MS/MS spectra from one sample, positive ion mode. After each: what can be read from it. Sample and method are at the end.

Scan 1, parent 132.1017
above 30% of base peak:
90.055 [C3H8NO2+ (C3H6 lost)]
5-30%:
58.065 [C3H8N+ (C3H6O2 lost)] 59.073 87.055 132.102 [precursor]
Call: Likely formula C6H13NO2 ([M+H]+, ion C6H14NO2+). Class: Carboxylic acids and derivatives. Retention time: 1.6 min.

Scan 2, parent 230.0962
above 30% of base peak:
127.033 [C5H7N2S+ (C4H9NO2 lost)]
5-30%:
60.081 [C3H10N+ protonated trimethylamine] 68.050 [C4H6N+ (C5H10N2O2S lost)] 69.058 100.022 [C4H6NS+ (C5H10N2O2 lost)] 186.106 [C8H16N3S+ (CO2 lost)]
below 5%:
67.042 171.922 230.096 [precursor]
Call: Level 2: Ergothioneine | C9H15N3O2S | [M+H]+ | C[N+](C)(C)C(Cc1c[nH]c(=S)[nH]1)C(=O)[O-]. (Organic acids and derivatives > Carboxylic acids and derivatives). Retention time: 1.7 min.

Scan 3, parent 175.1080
above 30% of base peak:
70.065 [C4H8N+ (C3H7NO3 lost)] 84.081 [C5H10N+ (C2H5NO3 lost)] 112.076 [C6H10NO+ (CH5NO2 lost)]
5-30%:
56.050 [C3H6N+ (C4H9NO3 lost)] 130.106
below 5%:
116.071 129.102
Call: Ion formula C7H15N2O3+; adduct and structure open. Class: Carboxylic acids and derivatives. Retention time: 1.8 min.
Possible structures for C7H14N2O3 [M+H]+ (probability): N-epsilon-Formyl-L-lysine, NC(CCCCNC=O)C(=O)O: 27% | not listed: 73%

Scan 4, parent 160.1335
above 30% of base peak:
55.054 [C4H7+ (C4H11NO2 lost)] 60.081 [C3H10N+ (C5H8O2 lost)] 101.060 [C5H9O2+ (C3H9N lost)] 160.134 [precursor]
5-30%:
58.065 [C3H8N+ (C5H10O2 lost)] 59.049 [C3H7O+ (C5H11NO lost)] 83.049 [C5H7O+ (C3H11NO lost)]
Call: Ion formula C8H18NO2+; adduct and structure open. Retention time: 1.8 min.

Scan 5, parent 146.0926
above 30% of base peak:
86.060 [C4H8NO+ (CH4N2O lost)] 87.044 [C4H7O2+ (CH5N3 lost)] 146.092 [precursor]
5-30%:
55.935 56.050 [C3H6N+ (C2H6N2O2 lost)] 56.942 58.995 60.056 69.034 [C4H5O+ (CH7N3O lost)] 72.937 81.034 82.065 86.097 90.948 100.022 104.071 [C4H10NO2+ (CH2N2 lost)] 111.055 [C5H7N2O+ (H2O + NH3 lost)] 118.943 128.082 [C5H10N3O+ (H2O lost)]
below 5%:
83.049 101.071 [C4H9N2O+ (CH3NO lost)] 128.071
Call: Likely formula C5H11N3O2 ([M+H]+, ion C5H12N3O2+). Class: Carboxylic acids and derivatives. Retention time: 2.0 min.
Possible structures for C5H11N3O2 [M+H]+ (probability): 4-guanidinobutanoic acid, NC(N)=NCCCC(=O)O: 30% | 4-(hydrazinylmethylideneamino)butanoic acid, NN=CNCCCC(=O)O: 30% | not listed: 40%

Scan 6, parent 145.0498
above 30% of base peak:
71.049 [C4H7O+ (C2H2O3 lost)] 84.960 99.044 [C5H7O2+ (CH2O2 lost)] 116.966 130.982
5-30%:
53.039 [C4H5+ (C2H4O4 lost)] 55.018 [C3H3O+ (C3H6O3 lost)] 55.935 56.965 57.034 [C3H5O+ (C3H4O3 lost)] 62.019 69.034 [C4H5O+ (C2H4O3 lost)] 72.937 80.945 81.034 [C5H5O+ (CH2O2 + H2O lost)] 83.013 [C4H3O2+ (C2H6O2 lost)] 85.029 [C4H5O2+ (C2H4O2 lost)] 102.970 114.986 127.039 [C6H7O3+ (H2O lost)] 134.920 145.050 [precursor]
Call: Ion formula C6H9O4+; adduct and structure open. Retention time: 2.1 min.

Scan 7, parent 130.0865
above 30% of base peak:
84.081 [C5H10N+ (CH2O2 lost)]
5-30%:
56.050 [C3H6N+ (C3H6O2 lost)] 130.086 [precursor]
Call: Likely formula C6H11NO2 ([M+H]+, ion C6H12NO2+). Class: Carboxylic acids and derivatives. Retention time: 2.1 min.
Possible structures (probability): Pipecolic acid, O=C(O)C1CCCCN1 as [M+H]+: 32% | 2-(aziridin-1-yl)butanoic acid, CCC(C(=O)O)N1CC1 as [M+H]+: 6% | 2-amino-6-hydroxyhexanoic acid, NC(CCCCO)C(=O)O as [M+H-H2O]+: 5% | not listed: 57%

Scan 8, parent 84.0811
above 30% of base peak:
56.050 [C3H6N+ (C2H4 lost)] 84.081 [precursor]
5-30%:
55.054 [C4H7+ (CH3N lost)]
below 5%:
67.054 69.058 82.065
Call: Ion formula C5H10N+; adduct and structure open. Retention time: 2.2 min.
Possible structures (probability): Prolinol, OCC1CCCN1 as [M+H-H2O]+: 14% | piperidin-3-ol, OC1CCCNC1 as [M+H-H2O]+: 10% | Tetrahydropyridine, C1=CNCCC1 as [M+H]+: 5% | not listed: 71%

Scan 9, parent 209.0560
above 30% of base peak:
100.039 [C4H6NO2+ (C5H3NO2 lost)] 125.035 [C5H5N2O2+ (C4H4O2 lost)] 163.050 [C8H7N2O2+ (CH2O2 lost)] 191.045 [C9H7N2O3+ (H2O lost)]
5-30%:
54.034 [C3H4N+ (C6H5NO4 lost)] 55.018 [C3H3O+ (C6H6N2O3 lost)] 65.039 [C5H5+ (C4H4N2O4 lost)] 68.050 [C4H6N+ (C5H3NO4 lost)] 80.050 [C5H6N+ (C4H3NO4 lost)] 82.029 [C4H4NO+ (C5H5NO3 lost)] 82.065 92.050 [C6H6N+ (C3H3NO4 lost)] 93.034 [C6H5O+ (C3H4N2O3 lost)] 96.045 [C5H6NO+ (C4H3NO3 lost)] 110.060 [C6H8NO+ (C3HNO3 lost)] 114.055 120.045 [C7H6NO+ (C2H3NO3 lost)] 139.050 [C6H7N2O2+ (C3H2O2 lost)] 148.039 [C8H6NO2+ (CH3NO2 lost)] 166.050 [C8H8NO3+ (HNCO lost)] 167.045 [C7H7N2O3+ (C2H2O lost)] 209.056 [precursor]
Call: Ion formula C9H9N2O4+; adduct and structure open. Retention time: 2.2 min.

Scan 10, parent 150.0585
above 30% of base peak:
56.050 [C3H6N+ (C2H6O2S lost)] 61.011 [C2H5S+ (C3H7NO2 lost)] 104.053 [C4H10NS+ (CH2O2 lost)]
5-30%:
55.935 74.024 [C2H4NO2+ (C3H8S lost)] 74.060 [C3H8NO+ (C2H4OS lost)] 87.027 [C4H7S+ (CH5NO2 lost)] 102.055 [C4H8NO2+ (CH4S lost)] 133.032 [C5H9O2S+ (NH3 lost)]
below 5%:
91.956
Call: Putatively Methionine (C5H11NO2S, [M+H]+): CSCCC(N)C(=O)O. Compound class: Organic acids and derivatives / Carboxylic acids and derivatives. Retention time: 2.5 min.

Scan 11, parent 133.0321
above 30% of base peak:
61.011 [C2H5S+ (C3H4O2 lost)] 87.026 [C4H7S+ (CH2O2 lost)]
5-30%:
53.039 [C4H5+ (CH4O2S lost)] 56.942 57.034 [C3H5O+ (C2H4OS lost)] 58.995 [C2H3S+ (C3H6O2 lost)] 72.003 72.937 77.006 [C2H5OS+ (C3H4O lost)] 85.011 [C4H5S+ (CH4O2 lost)] 85.029 [C4H5O2+ (CH4S lost)] 90.948 133.032 [precursor]
below 5%:
70.995 74.990 [C2H3OS+ (C3H6O lost)] 75.026 91.021 104.964 105.001 [C3H5O2S+ (C2H4 lost)] 105.037
Call: Likely formula C5H8O2S ([M+H]+, ion C5H9O2S+). Retention time: 2.5 min.
Possible structures for C5H8O2S [M+H]+ (probability): 3-methylsulfanyloxolan-2-one, CSC1CCOC1=O: 42% | not listed: 58%

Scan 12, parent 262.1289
above 30% of base peak:
72.081 [C4H10N+ (C7H10O6 lost)] 84.081 [C5H10N+ (C6H10O6 lost)] 198.113 [C10H16NO3+ (CH2O2 + H2O lost)] 216.123 [C10H18NO4+ (CH2O2 lost)] 244.118 [C11H18NO5+ (H2O lost)] 262.128 [precursor]
5-30%:
69.034 [C4H5O+ (C7H15NO5 lost)] 85.029 [C4H5O2+ (C7H15NO4 lost)] 86.097 [C5H12N+ (C6H8O6 lost)] 87.032 97.029 [C5H5O2+ (C6H15NO4 lost)] 102.092 [C5H12NO+ (C6H8O5 lost)] 112.039 [C5H6NO2+ (C6H14O4 lost)] 114.091 [C6H12NO+ (C5H8O5 lost)] 118.086 [C5H12NO2+ (C6H8O4 lost)] 127.039 [C6H7O3+ (C5H13NO3 lost)] 130.086 [C6H12NO2+ (C5H8O4 lost)] 143.058 150.091 [C9H12NO+ (C2H8O5 lost)] 161.068 196.097 [C10H14NO3+ (CH6O3 lost)] 216.992
Call: Ion formula C11H20NO6+; adduct and structure open. Class: Carboxylic acids and derivatives. Retention time: 2.7 min.

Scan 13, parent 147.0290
above 30% of base peak:
68.997 [C3HO2+ (C2H6O3 lost)]
5-30%:
87.008 [C3H3O3+ (C2H4O2 lost)] 129.019 [C5H5O4+ (H2O lost)]
below 5%:
61.029
Call: Ion formula C5H7O5+; adduct and structure open. May be an in-source fragment. Retention time: 2.7 min.

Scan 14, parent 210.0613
above 30% of base peak:
68.997 [C3HO2+ (C3H11NO5 lost)] 129.018 [C5H5O4+ (CH7NO3 lost)] 139.003 157.013 [C6H5O5+ (2 H2O + NH3 lost)]
5-30%:
87.008 [C3H3O3+ (C3H9NO4 lost)] 111.008 [C5H3O3+ (CH9NO4 lost)] 147.029 [C5H7O5+ (CH5NO2 lost)] 175.024 [C6H7O6+ (H2O + NH3 lost)]
below 5%:
115.003 [C4H3O4+ (C2H9NO3 lost)]
Call: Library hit: Citric acid; C6H8O7; [M+NH4]+; O=C(O)CC(O)(CC(=O)O)C(=O)O. Class: Organic acids and derivatives / Carboxylic acids and derivatives. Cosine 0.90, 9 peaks. Retention time: 2.8 min.

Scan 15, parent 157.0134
above 30% of base peak:
68.997 [C3HO2+ (C3H4O3 lost)] 111.008 [C5H3O3+ (CH2O2 lost)]
5-30%:
55.018 [C3H3O+ (C3H2O4 lost)] 139.003
below 5%:
129.018
Call: Ion formula C6H5O5+; adduct and structure open. May be an in-source fragment. Retention time: 2.8 min.

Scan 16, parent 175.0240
above 30% of base peak:
68.997 [C3HO2+ (C3H6O4 lost)] 111.008 [C5H3O3+ (CH2O2 + H2O lost)] 129.019 [C5H5O4+ (CH2O2 lost)] 139.003
5-30%:
87.008 [C3H3O3+ (C3H4O3 lost)] 157.014 [C6H5O5+ (H2O lost)]
below 5%:
55.018 115.003 [C4H3O4+ (C2H4O2 lost)]
Call: Ion formula C6H7O6+; adduct and structure open. Class: Carboxylic acids and derivatives. Retention time: 2.8 min.

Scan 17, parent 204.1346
above 30% of base peak:
71.049 [C4H7O+ (C4H11N3O2 lost)] 158.129 [C7H16N3O+ (CH2O2 lost)] 204.135 [precursor]
5-30%:
70.065 [C4H8N+ (C4H10N2O3 lost)] 71.061 [C3H7N2+ (C5H11NO3 lost)] 88.087 [C3H10N3+ (C5H8O3 lost)] 134.081 [C5H12NO3+ (C3H6N2 lost)] 159.982
below 5%:
85.029 [C4H5O2+ (C4H13N3O lost)] 88.076 [C4H10NO+ (C4H8N2O2 lost)] 99.044 [C5H7O2+ (C3H11N3O lost)] 117.055 [C5H9O3+ (C3H9N3 lost)]
Call: Likely formula C8H17N3O3 ([M+H]+, ion C8H18N3O3+). Retention time: 3.2 min.
Possible structures for C8H17N3O3 [M+H]+ (probability): CN=C(NC)NCCCC(O)C(=O)O (in silico): 22% | not listed: 78%

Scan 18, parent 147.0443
above 30% of base peak:
65.039 [C5H5+ (C4H2O2 lost)] 68.997 [C3HO2+ (C6H6 lost)] 91.054 [C7H7+ (C2O2 lost)] 119.049 [C8H7O+ (CO lost)]
5-30%:
72.937 87.008 90.948 129.018 147.044 [precursor]
below 5%:
56.942 84.960 103.054 [C8H7+ (CO2 lost)] 136.953
Call: Ion formula C9H7O2+; adduct and structure open. May be an in-source fragment. Retention time: 3.3 min.

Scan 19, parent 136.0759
above 30% of base peak:
91.054 [C7H7+ (CH3NO lost)]
5-30%:
65.039 [C5H5+ (C3H5NO lost)] 107.049 [C7H7O+ (CH3N lost)] 119.049 [C8H7O+ (NH3 lost)] 136.076 [precursor]
Call: Ion formula C8H10NO+; adduct and structure open. Class: Phenols. May be an in-source fragment. Retention time: 3.3 min.

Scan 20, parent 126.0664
above 30% of base peak:
126.066 [precursor]
5-30%:
54.034 [C3H4N+ (C2H4N2O lost)] 56.050 [C3H6N+ (C2H2N2O lost)] 81.045 [C4H5N2+ (CH3NO lost)] 82.029 [C4H4NO+ (CH4N2 lost)] 83.061 [C4H7N2+ (HNCO lost)] 98.043 108.056 [C5H6N3+ (H2O lost)] 109.040 [C5H5N2O+ (NH3 lost)]
below 5%:
58.933 80.050 93.902 97.040 98.037 109.951 123.078
Call: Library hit: 5-methylcytosine; C5H7N3O; [M+H]+; Cc1cnc(O)[nH]c1=N. (Organoheterocyclic compounds > Diazines). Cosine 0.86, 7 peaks. Retention time: 3.4 min.

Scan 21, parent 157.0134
above 30% of base peak:
68.997 [C3HO2+ (C3H4O3 lost)] 111.008 [C5H3O3+ (CH2O2 lost)] 139.003
5-30%:
55.018 [C3H3O+ (C3H2O4 lost)] 56.965 128.986
below 5%:
146.996
Call: Ion formula C6H5O5+; adduct and structure open. Retention time: 3.5 min.

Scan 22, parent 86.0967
above 30% of base peak:
56.050 [C3H6N+ (C2H6 lost)] 57.057 69.070 [C5H9+ (NH3 lost)] 86.097 [precursor]
5-30%:
58.065 [C3H8N+ (C2H4 lost)] 70.065 [C4H8N+ (CH4 lost)]
below 5%:
67.054 71.073
Call: Ion formula C5H12N+; adduct and structure open. Retention time: 3.7 min.

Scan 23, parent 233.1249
above 30% of base peak:
70.065 [C4H8N+ (C4H9N3O4 lost)] 71.049 [C4H7O+ (C4H10N4O3 lost)] 114.055 [C5H8NO2+ (C3H9N3O2 lost)] 128.071 [C6H10NO2+ (C2H7N3O2 lost)] 174.076 [C7H12NO4+ (CH5N3 lost)] 233.125 [precursor]
5-30%:
58.065 [C3H8N+ (C5H9N3O4 lost)] 60.056 76.039 [C2H6NO2+ (C6H11N3O2 lost)] 84.044 [C4H6NO+ (C4H11N3O3 lost)] 84.081 [C5H10N+ (C3H7N3O4 lost)] 102.055 [C4H8NO2+ (C4H9N3O2 lost)] 112.087 [C5H10N3+ (C3H7NO4 lost)] 113.071 [C5H9N2O+ (C3H8N2O3 lost)] 130.098 [C5H12N3O+ (C3H5NO3 lost)] 138.066 [C6H8N3O+ (C2H9NO3 lost)] 141.066 [C6H9N2O2+ (C2H8N2O2 lost)] 146.081 [C6H12NO3+ (C2H5N3O lost)] 170.093 [C7H12N3O2+ (CH5NO2 lost)] 173.092 [C7H13N2O3+ (CH4N2O lost)] 201.098 [C7H13N4O3+ (CH4O lost)] 216.098 [C8H14N3O4+ (NH3 lost)]
Call: Likely formula C8H16N4O4 ([M+H]+, ion C8H17N4O4+). Retention time: 3.8 min.
Possible structures for C8H16N4O4 [M+H]+ (probability): COC(=O)NC(CCCN=C(N)N)C(=O)O: 39% | not listed: 61%

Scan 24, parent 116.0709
above 30% of base peak:
70.065 [C4H8N+ (CH2O2 lost)] 71.049 [C4H7O+ (CH3NO lost)]
5-30%:
55.018 [C3H3O+ (C2H7NO lost)] 56.050 [C3H6N+ (C2H4O2 lost)] 57.034 [C3H5O+ (C2H5NO lost)] 98.060 [C5H8NO+ (H2O lost)] 99.044 [C5H7O2+ (NH3 lost)] 116.071 [precursor]
below 5%:
84.045
Call: Ion formula C5H10NO2+; adduct and structure open. Retention time: 4.0 min.

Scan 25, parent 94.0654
above 30% of base peak:
94.065 [precursor]
5-30%:
51.023 [C4H3+ (C2H5N lost)] 77.039 [C6H5+ (NH3 lost)]
below 5%:
51.036 86.929
Call: Ion formula C6H8N+; adduct and structure open. Class: Benzene and substituted derivatives. Retention time: 5.4 min.

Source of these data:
Mass spectrometer: Orbitrap ID-X
Preparation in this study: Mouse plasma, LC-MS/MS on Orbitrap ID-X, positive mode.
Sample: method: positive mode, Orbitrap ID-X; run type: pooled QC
Title: Snake Metabolomics bothrops Daboia
Accession: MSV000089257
